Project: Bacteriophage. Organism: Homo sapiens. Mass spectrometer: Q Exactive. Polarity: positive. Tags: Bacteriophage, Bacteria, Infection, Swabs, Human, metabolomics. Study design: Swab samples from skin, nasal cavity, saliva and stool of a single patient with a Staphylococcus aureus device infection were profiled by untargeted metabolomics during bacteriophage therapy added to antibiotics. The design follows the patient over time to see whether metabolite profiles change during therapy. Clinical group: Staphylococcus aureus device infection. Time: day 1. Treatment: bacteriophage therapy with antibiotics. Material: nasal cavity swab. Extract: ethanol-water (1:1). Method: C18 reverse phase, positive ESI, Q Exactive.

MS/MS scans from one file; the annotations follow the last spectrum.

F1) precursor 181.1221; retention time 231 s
{"x": [57.070, 59.050, 67.054, 69.034, 69.070, 71.049, 79.054, 81.070, 83.049, 91.054, 93.070, 95.049, 95.086, 97.065, 99.044, 107.086, 109.065, 109.101, 111.044, 111.080, 119.085, 121.065, 121.101, 123.080, 125.060, 135.080, 135.117, 137.133, 139.075, 145.101, 149.060, 153.091, 153.127, 163.075, 163.112, 181.122], "int": [9, 12, 13, 9, 13, 9, 18, 31, 12, 11, 62, 19, 70, 22, 13, 123, 10, 15, 12, 11, 16, 33, 116, 31, 21, 25, 232, 10, 47, 57, 13, 9, 17, 17, 203, 999], "annotation": ["C4H9+", "C3H7O+", "C5H7+", "C4H5O+", "C5H9+", "", "C6H7+", "C6H9+", "", "C7H7+", "C7H9+", "", "C7H11+", "C6H9O+", "", "C8H11+", "", "C8H13+", "C6H7O2+", "", "C9H11+", "C8H9O+", "C9H13+", "C8H11O+", "C7H9O2+", "", "C10H15+", "C10H17+", "C8H11O2+", "C11H13+", "", "", "C10H17O+", "", "C11H15O+", "C11H17O2+ precursor"]}
F2) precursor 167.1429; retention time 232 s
{"x": [55.018, 55.055, 56.965, 57.034, 57.070, 59.050, 67.055, 69.034, 69.070, 71.049, 73.065, 79.054, 81.070, 83.049, 83.086, 84.960, 85.065, 91.054, 93.070, 95.086, 97.065, 97.101, 102.970, 107.086, 109.065, 109.101, 111.080, 121.101, 123.080, 123.117, 125.060, 125.096, 131.085, 149.096, 149.133, 167.143], "int": [46, 112, 75, 283, 164, 79, 155, 48, 229, 679, 86, 132, 274, 119, 201, 477, 105, 49, 361, 619, 179, 51, 102, 751, 173, 387, 257, 362, 47, 133, 68, 420, 46, 140, 557, 999], "annotation": ["C3H3O+", "C4H7+", "", "C3H5O+", "C4H9+", "C3H7O+", "C5H7+", "C4H5O+", "C5H9+", "C4H7O+", "C4H9O+", "C6H7+", "C6H9+", "C5H7O+", "C6H11+", "", "C5H9O+", "C7H7+", "C7H9+", "C7H11+", "C6H9O+", "C7H13+", "", "C8H11+", "C7H9O+", "C8H13+", "C7H11O+", "C9H13+", "C8H11O+", "C9H15+", "", "C8H13O+", "", "", "C11H17+", "C11H19O+ precursor"]}
F3) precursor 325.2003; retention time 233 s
{"x": [59.050, 71.049, 81.070, 83.049, 93.070, 95.049, 95.085, 97.065, 99.044, 99.080, 107.085, 109.065, 109.101, 111.081, 119.085, 121.102, 123.080, 125.096, 127.112, 133.101, 137.096, 139.112, 145.101, 151.076, 153.091, 155.107, 161.097, 163.112, 165.091, 165.127, 179.107, 247.170, 261.185, 289.181, 307.191, 325.199], "int": [158, 479, 276, 169, 303, 194, 345, 372, 639, 200, 311, 251, 174, 262, 270, 156, 171, 394, 167, 230, 248, 158, 174, 175, 161, 263, 138, 152, 215, 140, 136, 151, 191, 283, 220, 999], "annotation": ["C3H7O+", "C4H7O+", "C6H9+", "C5H7O+", "C7H9+", "C6H7O+", "C7H11+", "C6H9O+", "C5H7O2+", "C6H11O+", "C8H11+", "C7H9O+", "C8H13+", "C7H11O+", "C9H11+", "C9H13+", "C8H11O+", "C8H13O+", "C8H15O+", "C10H13+", "C9H13O+", "C9H15O+", "C11H13+", "C9H11O2+", "C9H13O2+", "C9H15O2+", "C11H13O+", "C11H15O+", "C10H13O2+", "C11H17O+", "C11H15O2+", "C16H23O2+", "C17H25O2+", "C18H25O3+", "C18H27O4+", "C18H29O5+ precursor"]}
F4) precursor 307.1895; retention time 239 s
{"x": [67.055, 69.034, 71.050, 81.070, 93.070, 95.049, 95.086, 99.044, 99.080, 107.086, 109.065, 119.086, 121.065, 121.101, 123.081, 125.096, 127.112, 131.086, 133.101, 135.081, 137.060, 137.096, 145.101, 149.096, 151.075, 161.096, 163.075, 163.112, 179.107, 191.107, 193.122, 203.107, 221.118, 271.170, 289.180, 307.189], "int": [65, 91, 114, 89, 89, 139, 117, 67, 74, 98, 103, 90, 83, 71, 135, 64, 72, 72, 85, 87, 118, 66, 70, 70, 78, 111, 93, 71, 77, 77, 77, 114, 229, 67, 209, 999], "annotation": ["C5H7+", "C4H5O+", "C4H7O+", "C6H9+", "C7H9+", "C6H7O+", "C7H11+", "C5H7O2+", "C6H11O+", "C8H11+", "C7H9O+", "C9H11+", "C8H9O+", "C9H13+", "C8H11O+", "C8H13O+", "C8H15O+", "C10H11+", "C10H13+", "C9H11O+", "C8H9O2+", "C9H13O+", "C11H13+", "C10H13O+", "C9H11O2+", "C11H13O+", "C10H11O2+", "C11H15O+", "C11H15O2+", "C12H15O2+", "C12H17O2+", "C13H15O2+", "C13H17O3+", "C18H23O2+", "C18H25O3+", "C18H27O4+ precursor"]}
F5) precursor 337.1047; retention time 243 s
{"x": [69.034, 81.070, 85.065, 93.070, 95.049, 95.086, 99.044, 107.086, 109.065, 109.101, 111.081, 119.086, 121.101, 123.042, 123.080, 125.096, 127.112, 133.101, 135.080, 135.116, 145.101, 147.116, 149.096, 151.112, 165.127, 167.107, 175.148, 179.106, 193.123, 291.195, 301.183, 301.216, 307.094, 319.190, 319.227, 337.105], "int": [43, 42, 28, 40, 40, 36, 27, 27, 31, 22, 31, 25, 23, 24, 42, 109, 34, 34, 24, 30, 26, 23, 28, 46, 29, 134, 24, 22, 30, 26, 30, 32, 74, 32, 22, 999], "annotation": ["C4H5O+", "C6H9+", "C5H9O+", "C7H9+", "C6H7O+", "C7H11+", "C5H7O2+", "C8H11+", "C7H9O+", "C8H13+", "C7H11O+", "C9H11+", "C9H13+", "C5H8NaO2+", "C8H11O+", "C8H13O+", "", "C10H13+", "C9H11O+", "C10H15+", "C11H13+", "C11H15+", "C10H13O+", "C10H15O+", "", "C10H15O2+", "", "C11H15O2+", "", "", "", "", "C17H16NaO4+", "", "", "C18H18NaO5+ precursor"]}
F6) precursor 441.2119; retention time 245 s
{"x": [55.055, 67.055, 71.050, 79.054, 81.070, 83.049, 91.054, 93.070, 95.049, 95.085, 97.101, 105.070, 107.086, 109.065, 117.070, 118.078, 119.086, 121.065, 123.081, 125.096, 128.062, 129.070, 131.085, 133.101, 135.081, 141.070, 143.086, 145.101, 147.080, 155.086, 157.101, 159.081, 159.117, 168.093, 183.117, 201.127], "int": [73, 115, 149, 170, 201, 60, 185, 94, 769, 77, 75, 141, 108, 85, 860, 111, 111, 211, 75, 93, 123, 152, 277, 75, 76, 103, 999, 79, 134, 165, 189, 62, 303, 53, 305, 668], "annotation": ["C4H7+", "C5H7+", "C4H7O+", "C6H7+", "C6H9+", "C5H7O+", "C7H7+", "C7H9+", "C6H7O+", "C7H11+", "C7H13+", "C8H9+", "C8H11+", "C7H9O+", "C9H9+", "C9H10+•", "C9H11+", "C8H9O+", "C8H11O+", "C8H13O+", "C10H8+•", "C10H9+", "C10H11+", "C10H13+", "C9H11O+", "C11H9+", "C11H11+", "C11H13+", "C10H11O+", "C12H11+", "C12H13+", "C11H11O+", "C12H15+", "", "C14H15+", "C14H17O+"]}
F7) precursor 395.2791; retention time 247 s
{"x": [69.034, 71.049, 81.070, 85.065, 93.070, 95.086, 99.044, 99.080, 105.070, 107.086, 109.065, 109.101, 119.086, 121.101, 123.081, 125.096, 127.075, 127.112, 133.101, 135.080, 147.117, 149.096, 151.112, 155.107, 163.112, 165.128, 169.122, 189.128, 191.143, 193.158, 207.138, 209.154, 221.154, 295.226, 359.257, 377.270], "int": [162, 179, 145, 177, 179, 135, 214, 196, 114, 290, 116, 245, 111, 145, 202, 999, 123, 385, 148, 133, 175, 185, 139, 291, 148, 230, 148, 209, 116, 199, 105, 171, 118, 168, 213, 252], "annotation": ["C4H5O+", "C4H7O+", "C6H9+", "C5H9O+", "C7H9+", "C7H11+", "C5H7O2+", "C6H11O+", "C8H9+", "C8H11+", "C7H9O+", "C8H13+", "C9H11+", "C9H13+", "C8H11O+", "C8H13O+", "C7H11O2+", "C8H15O+", "C10H13+", "C9H11O+", "C11H15+", "C10H13O+", "C10H15O+", "C9H15O2+", "C11H15O+", "C11H17O+", "C10H17O2+", "C13H17O+", "C13H19O+", "C13H21O+", "C13H19O2+", "C13H21O2+", "C14H21O2+", "C18H31O3+", "", "C23H37O4+"]}
F8) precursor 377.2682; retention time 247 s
{"x": [69.034, 71.049, 85.065, 93.070, 95.085, 97.065, 99.044, 99.080, 105.070, 107.086, 109.065, 109.101, 119.086, 121.101, 123.080, 125.096, 127.076, 127.112, 133.101, 135.080, 141.091, 147.117, 149.096, 151.112, 155.107, 163.112, 165.127, 171.117, 173.133, 189.127, 191.143, 193.159, 209.154, 221.153, 277.217, 359.260], "int": [282, 456, 472, 345, 356, 204, 358, 390, 229, 534, 255, 327, 214, 352, 517, 900, 263, 999, 352, 260, 257, 361, 397, 320, 799, 335, 427, 209, 285, 563, 225, 376, 410, 349, 209, 288], "annotation": ["C4H5O+", "C4H7O+", "C5H9O+", "C7H9+", "C7H11+", "C6H9O+", "C5H7O2+", "C6H11O+", "C8H9+", "C8H11+", "C7H9O+", "C8H13+", "C9H11+", "C9H13+", "C8H11O+", "C8H13O+", "C7H11O2+", "C8H15O+", "C10H13+", "C9H11O+", "C8H13O2+", "C11H15+", "C10H13O+", "C10H15O+", "C9H15O2+", "C11H15O+", "C11H17O+", "C13H15+", "C13H17+", "C13H17O+", "C13H19O+", "C13H21O+", "C13H21O2+", "C14H21O2+", "C18H29O2+", ""]}
F9) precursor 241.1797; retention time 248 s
{"x": [55.029, 55.055, 56.010, 56.965, 67.055, 69.070, 71.049, 71.086, 79.054, 81.070, 83.049, 83.086, 93.070, 95.049, 95.085, 97.065, 97.101, 99.044, 99.081, 107.085, 109.065, 109.101, 119.085, 121.101, 125.096, 137.096, 139.112, 143.107, 145.101, 153.128, 157.102, 170.951, 181.159, 199.148, 203.128, 223.170], "int": [31, 60, 36, 39, 76, 138, 47, 639, 77, 195, 153, 68, 122, 52, 107, 43, 62, 92, 501, 599, 62, 55, 45, 158, 999, 41, 157, 176, 51, 50, 45, 42, 66, 76, 102, 109], "annotation": ["", "C4H7+", "", "", "C5H7+", "C5H9+", "C4H7O+", "C5H11+", "C6H7+", "C6H9+", "C5H7O+", "C6H11+", "C7H9+", "C6H7O+", "C7H11+", "C6H9O+", "C7H13+", "C5H7O2+", "C6H11O+", "C8H11+", "C7H9O+", "C8H13+", "C9H11+", "C9H13+", "C8H13O+", "C9H13O+", "C9H15O+", "C8H15O2+", "C11H13+", "C10H17O+", "C12H13+", "", "C12H21O+", "", "", "C14H23O2+"]}
F10) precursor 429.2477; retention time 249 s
{"x": [55.055, 57.034, 67.055, 69.034, 69.070, 79.055, 81.034, 81.070, 83.049, 83.086, 93.070, 95.049, 95.085, 97.065, 97.101, 99.044, 105.070, 107.085, 111.044, 111.117, 121.101, 123.080, 125.096, 133.065, 139.112, 149.060, 149.096, 153.091, 171.102, 189.112, 203.128, 227.128, 241.144, 245.116, 411.237, 429.250], "int": [71, 19, 50, 42, 47, 42, 41, 98, 24, 55, 71, 19, 40, 32, 217, 19, 29, 70, 26, 22, 135, 35, 219, 999, 156, 20, 49, 32, 27, 149, 117, 56, 55, 18, 49, 177], "annotation": ["C4H7+", "", "C5H7+", "C4H5O+", "C5H9+", "C6H7+", "C5H5O+", "C6H9+", "", "C6H11+", "C7H9+", "", "C7H11+", "", "C7H13+", "", "", "C8H11+", "", "", "C9H13+", "", "C8H13O+", "C9H9O+", "C9H15O+", "", "C10H13O+", "", "", "C9H17O4+", "C10H19O4+", "C12H19O4+", "C13H21O4+", "", "C22H35O7+", "C22H37O8+ precursor"]}
F11) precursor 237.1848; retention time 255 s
{"x": [69.034, 69.070, 71.049, 81.070, 93.070, 95.049, 95.086, 97.065, 97.101, 99.080, 105.070, 107.086, 109.065, 109.101, 119.085, 121.101, 123.080, 123.117, 125.096, 127.075, 127.112, 131.086, 133.101, 135.117, 139.112, 143.107, 145.101, 147.117, 151.112, 155.107, 159.117, 177.127, 201.164, 219.138, 219.174, 237.185], "int": [135, 42, 401, 221, 123, 60, 92, 52, 33, 154, 129, 209, 207, 167, 104, 98, 54, 124, 109, 69, 733, 36, 371, 34, 63, 128, 233, 69, 999, 242, 79, 37, 66, 33, 71, 221], "annotation": ["C4H5O+", "C5H9+", "C4H7O+", "C6H9+", "C7H9+", "C6H7O+", "C7H11+", "C6H9O+", "", "C6H11O+", "C8H9+", "C8H11+", "C7H9O+", "C8H13+", "C9H11+", "C9H13+", "C8H11O+", "C9H15+", "C8H13O+", "C7H11O2+", "C8H15O+", "", "C10H13+", "", "C9H15O+", "C8H15O2+", "", "C11H15+", "C10H15O+", "C9H15O2+", "C12H15+", "", "C15H21+", "", "C15H23O+", "C15H25O2+ precursor"]}
F12) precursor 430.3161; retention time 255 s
{"x": [69.034, 71.050, 85.065, 93.070, 95.085, 99.044, 99.080, 107.086, 109.101, 111.080, 119.086, 121.101, 123.080, 125.096, 127.075, 127.112, 133.101, 135.081, 141.091, 147.116, 149.096, 151.112, 155.107, 163.112, 165.127, 169.122, 183.138, 189.128, 193.159, 207.138, 221.154, 265.180, 341.250, 359.258, 377.269, 395.280], "int": [62, 104, 95, 106, 75, 132, 80, 158, 87, 94, 110, 76, 82, 999, 69, 318, 82, 103, 90, 82, 89, 93, 136, 68, 186, 63, 91, 140, 113, 75, 217, 112, 112, 158, 493, 509], "annotation": ["C4H5O+", "C4H7O+", "C5H9O+", "C7H9+", "C7H11+", "C5H7O2+", "C6H11O+", "C8H11+", "C8H13+", "C7H11O+", "C9H11+", "C9H13+", "C8H11O+", "C8H13O+", "C7H11O2+", "C8H15O+", "C10H13+", "C9H11O+", "C8H13O2+", "C11H15+", "C10H13O+", "C10H15O+", "C9H15O2+", "C11H15O+", "C11H17O+", "C10H17O2+", "C11H19O2+", "C13H17O+", "C13H21O+", "C13H19O2+", "C14H21O2+", "", "", "C23H35O3+", "C23H37O4+", "C23H39O5+"]}
F13) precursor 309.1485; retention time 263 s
{"x": [57.070, 71.086, 91.054, 93.070, 95.086, 99.080, 105.070, 107.049, 109.101, 119.086, 131.049, 131.085, 133.065, 137.060, 137.096, 147.044, 147.081, 157.065, 157.102, 161.060, 162.068, 163.075, 175.075, 179.107, 185.096, 193.123, 229.086, 235.075, 245.191, 249.128, 255.101, 267.102, 273.185, 277.123, 291.195, 309.148], "int": [180, 161, 149, 225, 202, 150, 269, 634, 145, 127, 203, 174, 645, 808, 132, 270, 270, 164, 129, 552, 813, 204, 134, 126, 249, 155, 217, 534, 150, 179, 248, 238, 211, 250, 559, 999], "annotation": ["C4H9+", "C5H11+", "C7H7+", "C7H9+", "C7H11+", "C6H11O+", "C8H9+", "C7H7O+", "C8H13+", "C9H11+", "C9H7O+", "C10H11+", "C9H9O+", "C8H9O2+", "C9H13O+", "C9H7O2+", "C10H11O+", "C11H9O+", "C12H13+", "C10H9O2+", "C10H10O2+•", "C10H11O2+", "C11H11O2+", "C11H15O2+", "C13H13O+", "C12H17O2+", "C14H13O3+", "C16H11O2+", "", "C18H17O+", "C16H15O3+", "C17H15O3+", "", "C19H17O2+", "", "C20H21O3+ precursor"]}
F14) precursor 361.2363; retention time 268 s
{"x": [69.070, 71.049, 81.070, 83.049, 93.070, 95.085, 97.065, 99.044, 99.081, 105.069, 107.086, 109.065, 109.101, 111.081, 119.085, 121.101, 123.081, 125.060, 125.096, 127.112, 131.086, 133.101, 135.080, 135.117, 137.096, 145.101, 149.096, 149.132, 159.116, 163.112, 165.128, 171.116, 189.127, 207.102, 343.225, 361.236], "int": [69, 85, 72, 47, 68, 120, 66, 76, 51, 46, 190, 79, 88, 80, 68, 110, 77, 70, 87, 135, 48, 69, 69, 54, 70, 77, 108, 57, 56, 59, 66, 52, 50, 69, 148, 999], "annotation": ["C5H9+", "C4H7O+", "C6H9+", "C5H7O+", "C7H9+", "C7H11+", "C6H9O+", "C5H7O2+", "C6H11O+", "C8H9+", "C8H11+", "C7H9O+", "C8H13+", "C7H11O+", "C9H11+", "C9H13+", "C8H11O+", "C7H9O2+", "C8H13O+", "C8H15O+", "C10H11+", "C10H13+", "C9H11O+", "C10H15+", "C9H13O+", "C11H13+", "C10H13O+", "C11H17+", "C12H15+", "C11H15O+", "C11H17O+", "", "C13H17O+", "C12H15O3+", "", "C22H33O4+ precursor"]}
F15) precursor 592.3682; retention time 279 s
{"x": [55.055, 67.055, 69.034, 79.054, 81.070, 83.086, 89.060, 93.070, 95.086, 97.101, 107.085, 112.899, 125.096, 135.080, 143.107, 153.091, 157.057, 171.102, 189.112, 189.832, 199.134, 217.081, 227.128, 245.139, 369.228, 387.238, 397.223, 410.352, 415.233, 539.319, 557.336], "int": [166, 88, 60, 117, 95, 177, 48, 59, 49, 725, 212, 45, 999, 93, 82, 212, 57, 160, 973, 48, 51, 48, 959, 229, 298, 652, 54, 57, 276, 123, 76], "annotation": ["C4H7+", "C5H7+", "C4H5O+", "C6H7+", "C6H9+", "C6H11+", "C4H9O2+", "C7H9+", "C7H11+", "C7H13+", "C8H11+", "", "C8H13O+", "C9H11O+", "C8H15O2+", "C9H13O2+", "", "C9H15O3+", "C9H17O4+", "", "C11H19O3+", "", "C12H19O4+", "C12H21O5+", "C20H33O6+", "C20H35O7+", "", "", "C21H35O8+", "", ""]}
F16) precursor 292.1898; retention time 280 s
{"x": [52.073, 67.054, 71.086, 79.054, 81.070, 87.044, 93.070, 95.049, 95.086, 99.080, 107.085, 108.081, 119.086, 121.101, 123.080, 134.096, 141.091, 148.111, 162.091, 176.107, 194.118, 232.170, 233.037, 250.180, 264.204, 269.107, 274.180, 279.230, 292.191], "int": [10, 15, 108, 20, 21, 26, 17, 13, 12, 67, 12, 14, 14, 14, 16, 33, 19, 17, 22, 868, 70, 157, 13, 45, 17, 13, 101, 14, 999], "annotation": ["", "", "C5H11+", "", "", "", "", "", "", "C6H11O+", "", "", "", "", "", "", "", "", "", "C11H14NO+", "C11H16NO2+", "C15H22NO+", "", "C15H24NO2+", "", "", "C17H24NO2+", "", "C17H26NO3+ precursor"]}
F17) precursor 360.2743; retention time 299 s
{"x": [60.045, 69.070, 83.086, 86.060, 88.039, 106.050, 107.085, 335.144, 342.264, 360.274], "int": [421, 13, 15, 13, 134, 999, 14, 13, 43, 20], "annotation": ["C2H6NO+", "", "", "", "C3H6NO2+", "C3H8NO3+", "", "", "C19H36NO4+", "C19H38NO5+ precursor"]}
F18) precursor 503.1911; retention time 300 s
{"x": [59.050, 59.972, 89.059, 99.044, 105.033, 107.086, 117.160, 133.101, 149.060, 150.064, 163.075, 193.086, 279.806, 337.130, 408.396], "int": [27, 19, 20, 22, 158, 24, 23, 28, 999, 22, 94, 116, 24, 43, 22], "annotation": ["", "", "", "", "C7H5O+", "", "", "", "C9H9O2+", "", "C10H11O2+", "C11H13O3+", "", "", ""]}

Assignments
F1 (181.1221): [M+H]+, C11H16O2, CC12CCCC(C)(C)C1=CC(=O)O2, Dihydroactinidiolide [level 2]
F2 (167.1429): Composition C11H19O+; not identified further.
F3 (325.2003): Composition C18H29O5+; not identified further.
F4 (307.1895): Ion formula probably C18H27O4+.
F5 (337.1047): C18H18NaO5+; most likely C18H18O5 as [M+Na]+. No structure assigned. This ion alone may not settle the call. (p = 0.90)
F6 (441.2119): C22H33O9+; most likely C22H32O9 as [M+H]+. No structure assigned.
F7 (395.2791): Composition C23H39O5+; not identified further.
F8 (377.2682): Formula only (level 4): ion C23H37O4+; adduct uncertain. Co-elutes with F7, which gives this ion as a fragment: possibly formed in the source.
F9 (241.1797): C14H25O3+; most likely C14H24O3 as [M+H]+. No structure assigned.
F10 (429.2477): Composition C22H37O8+; not identified further. (p = 0.98)
F11 (237.1848): Composition C15H25O2+; not identified further. (p = 1.00)
F12 (430.3161): C23H44NO6+; most likely C23H40O6 as [M+NH4]+. No structure assigned. (p = 0.90)
F13 (309.1485): Composition C20H21O3+; not identified further. (p = 0.98)
F14 (361.2363): Composition C22H33O4+; not identified further.
F15 (592.3682): C29H54NO11+; most likely C29H50O11 as [M+NH4]+. No structure assigned.
F16 (292.1898): Ion formula probably C17H26NO3+. (p = 0.68)
F17 (360.2743): C19H38NO5+; most likely C19H37NO5 as [M+H]+. No structure assigned. (p = 0.98).
Structure candidates for C19H37NO5 [M+H]+, most likely first: O=C(CCCCCCCCCCCCCCCO)NC(CO)C(=O)O (in silico): 10%; 3-hydroxyhexadecanoyl serine, CCCCCCCCCCCCCC(O)CC(=O)NC(CO)C(=O)O (in silico): 4%; other: 86%
F18 (503.1911): Ion formula probably C26H31O10+. Likely class: Benzene and substituted derivatives.
